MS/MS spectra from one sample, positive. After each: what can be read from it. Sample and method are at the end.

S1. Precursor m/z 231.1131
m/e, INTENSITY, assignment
158.097, 100, C11H12N+
143.074, 41, C10H9N+•
168.081, 34, C12H10N+
130.066, 23, C9H8N+ indolylmethyl (quinolinium)
157.088, 16, 
154.066, 14, C11H8N+
156.080, 12, 
144.079, 12, 
146.058, 10, 
188.070, 9, C11H10NO2+
159.100, 8, 
172.077, 7, 
117.058, 6, 
170.096, 5, C12H12N+
Interpretation: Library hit: Tetrahydroharman-3-carboxylic acid; C13H14N2O2; [M+H]+; c1ccc2c3c([nH]c2c1)C(C)NC(C(=O)O)C3. Compound class: Alkaloids and derivatives > Harmala alkaloids. It comes off at 2.1 min.

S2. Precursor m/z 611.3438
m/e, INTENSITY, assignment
468.250, 100, C26H34N3O5+
593.333, 58, C33H45N4O6+
344.174, 57, C19H24N2O4+•
469.254, 41, 
594.343, 30, C33H46N4O6+•
343.169, 27, C24H23O2+
180.102, 21, C10H14NO2+
591.319, 20, 
301.155, 18, C17H21N2O3+
151.039, 17, C8H7O3+
345.174, 10, C23H23NO2+•
359.132, 10, 
609.279, 10, 
303.166, 10, C12H23N4O5+
Interpretation: Likely formula C33H46N4O7 ([M+H]+, ion C33H47N4O7+). Likely class: Tetrapyrroles and derivatives. Estimated probability 0.93. It comes off at 2.8 min.
Ranked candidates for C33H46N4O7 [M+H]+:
- CCC1C(C=C2NC(Cc3[nH]c(CC4NC(=O)C(C(C)O)=C4C)c(C)c3CCC(=O)O)=C(CCC(=O)O)C2C)NC(=O)C1C, p=0.06
- CC=C1C(O)NC(Cc2[nH]c(C=c3[nH]c(=C(O)C4NC(=O)C(C)C4CC)c(C)c3CCC(=O)O)c(CCC(=O)O)c2C)C1C, p=0.06
- other, p=0.88

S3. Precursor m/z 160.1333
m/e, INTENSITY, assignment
160.133, 100, precursor
101.060, 72, C5H9O2+
83.050, 56, C5H7O+
82.981, 29, 
114.091, 24, C6H12NO+
73.030, 21, 
97.077, 13, 
112.025, 12, 
112.991, 11, 
131.000, 11, 
75.011, 11, 
114.053, 10, 
103.021, 9, 
60.086, 8, 
Interpretation: Ion formula C8H18NO2+; adduct and structure open. Estimated probability 0.99. It comes off at 0.3 min.

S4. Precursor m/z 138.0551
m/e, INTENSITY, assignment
138.055, 100, precursor
78.034, 92, C5H4N+
94.065, 87, C6H8N+
95.061, 31, 
96.044, 23, C5H6NO+
93.057, 22, C6H7N+•
79.041, 19, C5H5N+•
96.068, 17, 
92.049, 13, C6H6N+
123.054, 5, 
120.047, 4, 
110.060, 3, 
80.054, 3, 
107.075, 3, 
Interpretation: Ion formula C7H8NO2+; adduct and structure open. Likely class: Pyridines and derivatives. Estimated probability 1.00. It comes off at 0.3 min.

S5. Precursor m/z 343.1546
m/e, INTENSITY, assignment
137.060, 100, C8H9O2+
271.097, 67, C16H15O4+
343.157, 40, precursor
211.077, 39, 
145.065, 37, C10H9O+
240.078, 30, C15H12O3+•
257.080, 25, 
241.086, 21, C15H13O3+
256.075, 18, 
159.080, 17, C11H11O+
177.092, 16, C11H13O2+
228.078, 14, C14H12O3+•
191.107, 13, C12H15O2+
272.101, 13, 
Interpretation: Ion formula C20H23O5+; adduct and structure open. Estimated probability 0.99. It comes off at 2.8 min.
